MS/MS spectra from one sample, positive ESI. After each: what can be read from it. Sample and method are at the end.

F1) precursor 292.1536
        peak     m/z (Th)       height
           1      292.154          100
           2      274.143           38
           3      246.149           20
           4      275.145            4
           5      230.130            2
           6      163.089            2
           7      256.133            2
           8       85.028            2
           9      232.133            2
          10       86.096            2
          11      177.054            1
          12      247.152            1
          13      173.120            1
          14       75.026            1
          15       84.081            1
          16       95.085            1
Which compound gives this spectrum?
Likely formula C16H21NO4 ([M+H]+, ion C16H22NO4+). RT 2.1 min.
Fragment ions: 85.028 C4H5O2+; 86.096 C5H12N+; 232.133 C14H18NO2+; 246.149 C15H20NO2+; 256.133 C16H18NO2+; 274.143 C16H20NO3+; 292.154 C16H22NO4+ precursor
Candidates for C16H21NO4 [M+H]+, with the chance of each: O=C1CC2CC3C(=O)C4(O)N5CCCC13C4(C2)C(O)CC5, p=0.21; O=C1C=C2C(O)(CCCN3CCC4=CCC(O)CC423)CO1, p=0.04; something else, p=0.75

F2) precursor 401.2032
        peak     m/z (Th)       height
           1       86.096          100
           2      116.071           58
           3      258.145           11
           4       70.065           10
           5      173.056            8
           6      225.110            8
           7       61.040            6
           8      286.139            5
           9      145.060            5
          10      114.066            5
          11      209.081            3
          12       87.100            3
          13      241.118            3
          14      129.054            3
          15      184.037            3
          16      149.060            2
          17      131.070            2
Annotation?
Likely formula C17H28N4O7 ([M+H]+, ion C17H29N4O7+). RT 2.1 min.
Fragment ions: 70.065 C4H8N+; 86.096 C5H12N+; 114.066 C4H8N3O+; 116.071 C5H10NO2+; 145.060 C5H9N2O3+; 173.056 C6H9N2O4+; 258.145 C11H20N3O4+; 286.139 C12H20N3O5+

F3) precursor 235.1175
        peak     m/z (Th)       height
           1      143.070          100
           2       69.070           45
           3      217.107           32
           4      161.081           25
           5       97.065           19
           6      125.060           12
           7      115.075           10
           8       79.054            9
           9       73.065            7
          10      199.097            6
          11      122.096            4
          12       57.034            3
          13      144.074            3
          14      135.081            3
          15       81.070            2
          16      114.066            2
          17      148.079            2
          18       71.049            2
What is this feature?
Likely formula C10H18O6 ([M+H]+, ion C10H19O6+). Likely class: Hydroxy acids and derivatives. RT 2.0 min.
Fragment ions: 69.070 C5H9+; 73.065 C4H9O+; 79.054 C6H7+; 97.065 C6H9O+; 115.075 C6H11O2+; 125.060 C7H9O2+; 143.070 C7H11O3+; 161.081 C7H13O4+; 199.097 C10H15O4+; 217.107 C10H17O5+
Candidates for C10H18O6 [M+H]+, with the chance of each: 7-(2,3-dihydroxypropoxy)-7-oxoheptanoic acid, O=C(O)CCCCCC(=O)OCC(O)CO (in silico), p=0.12; O=C(O)CCCCCC(=O)OC(CO)CO (in silico), p=0.05; CC(CC(C)C(=O)OC(CO)CO)C(=O)O, p=0.03; something else, p=0.80

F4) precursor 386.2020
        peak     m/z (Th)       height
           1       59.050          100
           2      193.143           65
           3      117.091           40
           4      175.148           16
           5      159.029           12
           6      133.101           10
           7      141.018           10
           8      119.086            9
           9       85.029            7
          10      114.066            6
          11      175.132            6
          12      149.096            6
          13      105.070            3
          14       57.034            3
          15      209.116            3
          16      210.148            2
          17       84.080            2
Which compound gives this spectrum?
Likely formula C15H28O10 ([M+NH4]+, ion C15H32NO10+). RT 2.1 min.
Fragment ions: 59.050 C3H7O+; 85.029 C4H5O2+; 117.091 C6H13O2+; 119.086 C9H11+; 133.101 C10H13+; 141.018 C6H5O4+; 149.096 C10H13O+; 159.029 C6H7O5+; 175.132 C9H19O3+; 175.148 C13H19+; 193.143 C9H21O4+

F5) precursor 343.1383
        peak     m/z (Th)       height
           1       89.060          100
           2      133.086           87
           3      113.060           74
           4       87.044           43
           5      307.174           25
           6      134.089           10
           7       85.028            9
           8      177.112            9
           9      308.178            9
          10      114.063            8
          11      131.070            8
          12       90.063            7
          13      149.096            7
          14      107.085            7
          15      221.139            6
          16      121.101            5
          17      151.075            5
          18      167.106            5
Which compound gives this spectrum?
Ion formula C16H23O8+; adduct and structure open. RT 2.5 min.
Fragment ions: 85.028 C4H5O2+; 87.044 C4H7O2+; 89.060 C4H9O2+; 107.085 C8H11+; 113.060 C6H9O2+; 121.101 C9H13+; 131.070 C6H11O3+; 133.086 C6H13O3+; 149.096 C10H13O+; 151.075 C9H11O2+; 167.106 C10H15O2+; 177.112 C8H17O4+

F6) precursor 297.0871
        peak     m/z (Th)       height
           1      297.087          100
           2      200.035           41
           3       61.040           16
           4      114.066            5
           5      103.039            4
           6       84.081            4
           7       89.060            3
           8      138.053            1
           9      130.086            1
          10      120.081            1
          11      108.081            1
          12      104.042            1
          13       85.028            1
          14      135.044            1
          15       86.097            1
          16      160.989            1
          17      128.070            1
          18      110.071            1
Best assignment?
Likely formula C11H18N2O4S ([M+Na]+, ion C11H18N2NaO4S+). Likely class: Carboxylic acids and derivatives. Another ion of the same compound would help confirm this. RT 2.2 min.
Fragment ions: 84.081 C5H10N+; 89.060 C4H9O2+; 103.039 C4H7O3+; 200.035 C6H11NNaO3S+; 297.087 C11H18N2NaO4S+ precursor

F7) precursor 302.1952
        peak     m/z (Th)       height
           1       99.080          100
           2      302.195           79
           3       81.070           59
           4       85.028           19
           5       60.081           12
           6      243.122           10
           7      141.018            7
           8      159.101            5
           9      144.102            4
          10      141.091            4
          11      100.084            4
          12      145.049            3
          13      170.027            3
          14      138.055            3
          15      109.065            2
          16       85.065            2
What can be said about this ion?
Likely formula C15H27NO5 ([M+H]+, ion C15H28NO5+). RT 2.4 min.
Fragment ions: 60.081 C3H10N+; 81.070 C6H9+; 85.028 C4H5O2+; 99.080 C6H11O+; 141.018 C6H5O4+; 144.102 C7H14NO2+; 159.101 C8H15O3+; 243.122 C12H19O5+; 302.195 C15H28NO5+ precursor
Candidates for C15H27NO5 [M+H]+, with the chance of each: CC1CCCC(CC(=O)OC(CC(=O)[O-])C[N+](C)(C)C)O1 (in silico), p=0.12; CCC1CCC(CC(=O)OC(CC(=O)[O-])C[N+](C)(C)C)O1 (in silico), p=0.03; something else, p=0.85

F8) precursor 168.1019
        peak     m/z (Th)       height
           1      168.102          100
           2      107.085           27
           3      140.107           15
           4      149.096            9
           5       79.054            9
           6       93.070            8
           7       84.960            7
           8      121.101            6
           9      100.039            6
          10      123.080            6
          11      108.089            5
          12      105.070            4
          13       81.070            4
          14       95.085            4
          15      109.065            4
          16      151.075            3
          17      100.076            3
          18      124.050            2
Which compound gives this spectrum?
Ion formula C9H14NO2+; adduct and structure open. RT 2.2 min.
Fragment ions: 79.054 C6H7+; 81.070 C6H9+; 93.070 C7H9+; 95.085 C7H11+; 100.039 C4H6NO2+; 100.076 C5H10NO+; 105.070 C8H9+; 107.085 C8H11+; 109.065 C7H9O+; 123.080 C8H11O+; 140.107 C8H14NO+; 151.075 C9H11O2+; 168.102 C9H14NO2+ precursor
Candidates for C9H13NO2 [M+H]+, with the chance of each: Ethinamate, C#CC1(OC(N)=O)CCCCC1, p=0.34; Azaspirodecanedione, O=C1CC2(CCCC2)CC(=O)N1, p=0.11; something else, p=0.55

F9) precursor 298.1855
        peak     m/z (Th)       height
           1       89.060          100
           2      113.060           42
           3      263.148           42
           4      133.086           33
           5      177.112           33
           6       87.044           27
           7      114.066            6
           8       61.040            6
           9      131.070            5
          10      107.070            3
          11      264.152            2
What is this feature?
Likely formula C12H24O7 ([M+NH4]+, ion C12H28NO7+). Likely class: Organooxygen compounds. RT 2.2 min.
Fragment ions: 87.044 C4H7O2+; 89.060 C4H9O2+; 113.060 C6H9O2+; 131.070 C6H11O3+; 133.086 C6H13O3+; 177.112 C8H17O4+; 263.148 C12H23O6+
Candidates for C12H24O7 [M+NH4]+, with the chance of each: O=CCOCCOCCOCCOCCOCCO, p=0.15; 1,4,7,10,13,16-hexaoxacyclooctadecan-2-ol, OC1COCCOCCOCCOCCOCCO1, p=0.08; 1,4,7,10,13-pentaoxacycloheptadecane-15,16-diol, OC1COCCOCCOCCOCCOCC1O, p=0.07; O=C(CCCO)OCCOCCOCCOCCO (in silico), p=0.06; something else, p=0.64

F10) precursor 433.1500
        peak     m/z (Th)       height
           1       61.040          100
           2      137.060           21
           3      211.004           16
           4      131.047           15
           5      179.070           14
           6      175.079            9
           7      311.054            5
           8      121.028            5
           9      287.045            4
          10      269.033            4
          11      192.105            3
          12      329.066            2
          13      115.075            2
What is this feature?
Unknown. RT 1.9 min.

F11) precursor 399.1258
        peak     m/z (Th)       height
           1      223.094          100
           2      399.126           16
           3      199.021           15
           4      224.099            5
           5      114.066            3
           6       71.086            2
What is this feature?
Likely formula C16H24O10 ([M+Na]+, ion C16H24NaO10+). RT 1.8 min.
Fragment ions: 199.021 C6H8NaO6+; 223.094 C10H16NaO4+; 399.126 C16H24NaO10+ precursor

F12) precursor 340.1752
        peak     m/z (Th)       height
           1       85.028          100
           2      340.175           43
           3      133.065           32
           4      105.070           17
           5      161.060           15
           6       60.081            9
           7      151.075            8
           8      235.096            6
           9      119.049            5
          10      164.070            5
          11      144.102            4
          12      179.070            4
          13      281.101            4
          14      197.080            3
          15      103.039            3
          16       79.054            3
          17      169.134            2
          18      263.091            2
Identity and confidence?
Ion formula C17H26NO6+; adduct and structure open. Likely class: Fatty Acyls. RT 2.5 min.
Fragment ions: 60.081 C3H10N+; 85.028 C4H5O2+; 105.070 C8H9+; 119.049 C8H7O+; 133.065 C9H9O+; 144.102 C7H14NO2+; 151.075 C9H11O2+; 161.060 C10H9O2+; 164.070 C9H10NO2+; 179.070 C10H11O3+; 235.096 C13H15O4+; 281.101 C14H17O6+; 340.175 C17H26NO6+ precursor

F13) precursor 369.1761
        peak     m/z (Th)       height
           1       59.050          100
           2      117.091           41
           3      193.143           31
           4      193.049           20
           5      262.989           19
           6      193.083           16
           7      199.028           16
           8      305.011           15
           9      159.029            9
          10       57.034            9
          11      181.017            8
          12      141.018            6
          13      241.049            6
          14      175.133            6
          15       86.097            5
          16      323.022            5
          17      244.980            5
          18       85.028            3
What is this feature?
Likely formula C15H28O10 ([M+H]+, ion C15H29O10+). RT 1.9 min.
Fragment ions: 57.034 C3H5O+; 59.050 C3H7O+; 117.091 C6H13O2+; 141.018 C6H5O4+; 159.029 C6H7O5+; 175.133 C9H19O3+; 193.049 C10H9O4+; 193.143 C9H21O4+

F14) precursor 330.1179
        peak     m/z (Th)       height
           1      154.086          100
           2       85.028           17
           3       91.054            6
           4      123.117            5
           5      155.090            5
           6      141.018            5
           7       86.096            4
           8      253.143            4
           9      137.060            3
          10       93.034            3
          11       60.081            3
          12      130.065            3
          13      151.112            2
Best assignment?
Likely formula C14H19NO8 ([M+H]+, ion C14H20NO8+). RT 2.3 min.
Fragment ions: 85.028 C4H5O2+; 86.096 C5H12N+; 91.054 C7H7+; 123.117 C9H15+; 141.018 C6H5O4+; 154.086 C8H12NO2+

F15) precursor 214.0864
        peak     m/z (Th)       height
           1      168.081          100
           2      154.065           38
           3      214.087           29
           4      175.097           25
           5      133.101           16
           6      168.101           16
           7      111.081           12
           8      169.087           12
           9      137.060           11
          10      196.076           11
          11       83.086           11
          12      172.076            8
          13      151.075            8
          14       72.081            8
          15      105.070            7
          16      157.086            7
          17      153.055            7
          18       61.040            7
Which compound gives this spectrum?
Tentative composition C13H12NO2+. RT 1.9 min.
Fragment ions: 105.070 C8H9+; 137.060 C8H9O2+; 154.065 C11H8N+; 168.081 C12H10N+; 172.076 C11H10NO+; 196.076 C13H10NO+; 214.087 C13H12NO2+ precursor

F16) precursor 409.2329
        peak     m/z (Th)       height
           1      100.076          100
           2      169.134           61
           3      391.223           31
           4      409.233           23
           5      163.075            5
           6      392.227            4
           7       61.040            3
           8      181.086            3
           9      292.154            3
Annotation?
Ion C21H33N2O6+; neutral C21H32N2O6, RDBE 7; structure open. RT 1.9 min.
Fragment ions: 100.076 C5H10NO+; 163.075 C10H11O2+; 169.134 C9H17N2O+; 391.223 C21H31N2O5+; 409.233 C21H33N2O6+ precursor

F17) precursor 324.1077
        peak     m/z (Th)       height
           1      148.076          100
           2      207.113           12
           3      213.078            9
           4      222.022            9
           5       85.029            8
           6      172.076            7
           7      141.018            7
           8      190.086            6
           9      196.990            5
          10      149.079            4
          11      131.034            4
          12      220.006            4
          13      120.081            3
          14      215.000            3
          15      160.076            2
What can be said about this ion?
Likely formula C15H17NO7 ([M+H]+, ion C15H18NO7+). Likely class: Organooxygen compounds. RT 2.0 min.
Fragment ions: 85.029 C4H5O2+; 141.018 C6H5O4+; 148.076 C9H10NO+; 172.076 C11H10NO+; 190.086 C11H12NO2+

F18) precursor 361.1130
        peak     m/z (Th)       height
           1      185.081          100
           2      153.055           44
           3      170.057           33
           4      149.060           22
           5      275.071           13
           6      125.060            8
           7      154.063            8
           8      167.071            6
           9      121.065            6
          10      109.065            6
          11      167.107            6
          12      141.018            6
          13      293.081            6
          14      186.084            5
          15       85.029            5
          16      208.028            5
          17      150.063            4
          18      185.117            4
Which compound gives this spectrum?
Likely formula C15H20O10 ([M+H]+, ion C15H21O10+). RT 1.9 min.
Fragment ions: 85.029 C4H5O2+; 109.065 C7H9O+; 121.065 C8H9O+; 125.060 C7H9O2+; 141.018 C6H5O4+; 149.060 C9H9O2+; 153.055 C8H9O3+; 167.071 C9H11O3+; 167.107 C10H15O2+; 170.057 C8H10O4+•; 185.081 C9H13O4+

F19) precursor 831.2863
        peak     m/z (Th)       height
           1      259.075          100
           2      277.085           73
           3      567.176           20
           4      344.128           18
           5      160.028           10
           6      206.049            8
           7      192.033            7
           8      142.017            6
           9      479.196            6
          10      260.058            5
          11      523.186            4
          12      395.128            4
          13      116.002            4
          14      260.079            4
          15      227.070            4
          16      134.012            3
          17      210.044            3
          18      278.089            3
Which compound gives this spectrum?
Unassigned. RT 1.5 min.

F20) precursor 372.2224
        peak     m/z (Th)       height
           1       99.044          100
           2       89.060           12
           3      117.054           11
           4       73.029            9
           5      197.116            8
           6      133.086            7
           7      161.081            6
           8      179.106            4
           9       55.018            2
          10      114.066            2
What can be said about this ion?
Likely formula C15H30O9 ([M+NH4]+, ion C15H34NO9+). Likely class: Carboxylic acids and derivatives. RT 2.5 min.
Fragment ions: 73.029 C3H5O2+; 89.060 C4H9O2+; 99.044 C5H7O2+; 117.054 C5H9O3+; 133.086 C6H13O3+; 161.081 C7H13O4+; 197.116 C11H17O3+
Candidates for C15H30O9 [M+NH4]+, with the chance of each: O=C(O)CCOCCOCCOCCOCCOCCOCCO, p=0.30; O=C(CCOCCOCCOCCO)OCCOCCOCCO (in silico), p=0.08; something else, p=0.62

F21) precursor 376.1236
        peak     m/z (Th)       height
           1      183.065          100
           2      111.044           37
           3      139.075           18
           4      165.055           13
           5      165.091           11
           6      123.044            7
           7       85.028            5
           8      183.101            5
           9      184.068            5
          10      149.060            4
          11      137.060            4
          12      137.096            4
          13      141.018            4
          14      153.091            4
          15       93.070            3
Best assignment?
Likely formula C15H18O10 ([M+NH4]+, ion C15H22NO10+). RT 1.8 min.
Fragment ions: 85.028 C4H5O2+; 111.044 C6H7O2+; 123.044 C7H7O2+; 137.060 C8H9O2+; 139.075 C8H11O2+; 149.060 C9H9O2+; 165.055 C9H9O3+; 165.091 C10H13O2+; 183.065 C9H11O4+; 183.101 C10H15O3+

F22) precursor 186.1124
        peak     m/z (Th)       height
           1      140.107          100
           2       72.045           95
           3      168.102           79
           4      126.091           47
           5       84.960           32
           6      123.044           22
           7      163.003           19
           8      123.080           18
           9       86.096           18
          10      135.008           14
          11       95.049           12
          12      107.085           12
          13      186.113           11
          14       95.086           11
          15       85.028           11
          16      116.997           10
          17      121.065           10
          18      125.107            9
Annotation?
Likely formula C9H15NO3 ([M+H]+, ion C9H16NO3+). RT 2.0 min.
Fragment ions: 72.045 C3H6NO+; 85.028 C4H5O2+; 86.096 C5H12N+; 95.049 C6H7O+; 95.086 C7H11+; 107.085 C8H11+; 121.065 C8H9O+; 123.044 C7H7O2+; 123.080 C8H11O+; 126.091 C7H12NO+; 140.107 C8H14NO+; 168.102 C9H14NO2+; 186.113 C9H16NO3+ precursor

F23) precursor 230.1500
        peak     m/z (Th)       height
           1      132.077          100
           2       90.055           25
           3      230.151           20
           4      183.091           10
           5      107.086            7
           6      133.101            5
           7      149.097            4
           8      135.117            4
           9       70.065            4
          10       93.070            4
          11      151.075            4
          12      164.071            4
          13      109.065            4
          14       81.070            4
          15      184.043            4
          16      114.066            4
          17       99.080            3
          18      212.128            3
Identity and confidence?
Likely formula C10H19N3O3 ([M+H]+, ion C10H20N3O3+). RT 2.3 min.
Fragment ions: 70.065 C4H8N+; 90.055 C3H8NO2+; 107.086 C8H11+; 132.077 C4H10N3O2+; 230.151 C10H20N3O3+ precursor

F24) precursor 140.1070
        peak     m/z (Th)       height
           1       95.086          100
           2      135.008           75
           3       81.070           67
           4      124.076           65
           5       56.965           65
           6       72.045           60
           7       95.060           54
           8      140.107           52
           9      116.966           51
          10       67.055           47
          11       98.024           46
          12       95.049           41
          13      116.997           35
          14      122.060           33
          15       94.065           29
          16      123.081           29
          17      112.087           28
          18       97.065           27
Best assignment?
Ion formula C8H14NO+; adduct and structure open. RT 2.0 min.
Fragment ions: 67.055 C5H7+; 72.045 C3H6NO+; 81.070 C6H9+; 94.065 C6H8N+; 95.049 C6H7O+; 95.086 C7H11+; 97.065 C6H9O+; 123.081 C8H11O+; 124.076 C7H10NO+; 140.107 C8H14NO+ precursor

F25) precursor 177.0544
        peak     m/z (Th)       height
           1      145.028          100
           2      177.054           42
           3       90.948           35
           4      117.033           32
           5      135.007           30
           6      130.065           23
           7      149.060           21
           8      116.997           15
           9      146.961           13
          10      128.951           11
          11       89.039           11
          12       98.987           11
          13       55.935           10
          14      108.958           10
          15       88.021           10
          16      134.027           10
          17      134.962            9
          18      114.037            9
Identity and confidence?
Likely formula C10H8O3 ([M+H]+, ion C10H9O3+). RT 1.7 min.
Fragment ions: 89.039 C7H5+; 117.033 C8H5O+; 145.028 C9H5O2+; 149.060 C9H9O2+; 177.054 C10H9O3+ precursor

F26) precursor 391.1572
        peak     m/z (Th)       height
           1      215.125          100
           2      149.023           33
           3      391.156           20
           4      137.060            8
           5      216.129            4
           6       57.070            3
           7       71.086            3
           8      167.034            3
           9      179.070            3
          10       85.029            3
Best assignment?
Likely formula C15H28O10 ([M+Na]+, ion C15H28NaO10+). Likely class: Organooxygen compounds. Another ion of the same compound would help confirm this. RT 2.1 min.
Fragment ions: 137.060 C8H9O2+; 149.023 C8H5O3+; 215.125 C9H20NaO4+; 391.156 C15H28NaO10+ precursor

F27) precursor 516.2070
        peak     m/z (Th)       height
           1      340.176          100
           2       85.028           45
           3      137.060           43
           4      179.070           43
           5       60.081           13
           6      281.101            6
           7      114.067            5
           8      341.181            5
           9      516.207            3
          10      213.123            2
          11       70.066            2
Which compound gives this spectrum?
Tentative composition C23H34NO12+. RT 2.0 min.
Fragment ions: 60.081 C3H10N+; 85.028 C4H5O2+; 137.060 C8H9O2+; 179.070 C10H11O3+; 281.101 C14H17O6+; 340.176 C17H26NO6+; 516.207 C23H34NO12+ precursor

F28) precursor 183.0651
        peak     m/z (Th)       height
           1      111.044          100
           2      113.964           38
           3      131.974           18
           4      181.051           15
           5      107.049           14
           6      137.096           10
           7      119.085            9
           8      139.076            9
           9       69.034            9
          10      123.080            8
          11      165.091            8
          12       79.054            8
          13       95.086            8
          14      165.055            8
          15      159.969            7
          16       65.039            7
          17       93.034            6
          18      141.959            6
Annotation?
Ion formula C9H11O4+; adduct and structure open. May be an in-source fragment. RT 1.9 min.
Fragment ions: 65.039 C5H5+; 69.034 C4H5O+; 79.054 C6H7+; 93.034 C6H5O+; 95.086 C7H11+; 107.049 C7H7O+; 111.044 C6H7O2+; 139.076 C8H11O2+; 165.055 C9H9O3+

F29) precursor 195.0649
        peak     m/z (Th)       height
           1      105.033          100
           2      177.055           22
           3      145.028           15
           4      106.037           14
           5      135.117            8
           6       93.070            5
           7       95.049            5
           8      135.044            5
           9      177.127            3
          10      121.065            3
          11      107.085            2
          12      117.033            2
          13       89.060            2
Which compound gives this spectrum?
Likely formula C10H10O4 ([M+H]+, ion C10H11O4+). RT 2.3 min.
Fragment ions: 93.070 C7H9+; 95.049 C6H7O+; 105.033 C7H5O+; 135.044 C8H7O2+; 145.028 C9H5O2+; 177.055 C10H9O3+

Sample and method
Species: Homo sapiens
Acquired on: Q Exactive
Preparation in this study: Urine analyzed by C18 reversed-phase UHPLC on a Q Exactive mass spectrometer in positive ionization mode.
Method: C18 RP-UHPLC positive mode, Q Exactive
Clinical group: healthy
Material: urine
Study: SEED Grants - - Urine
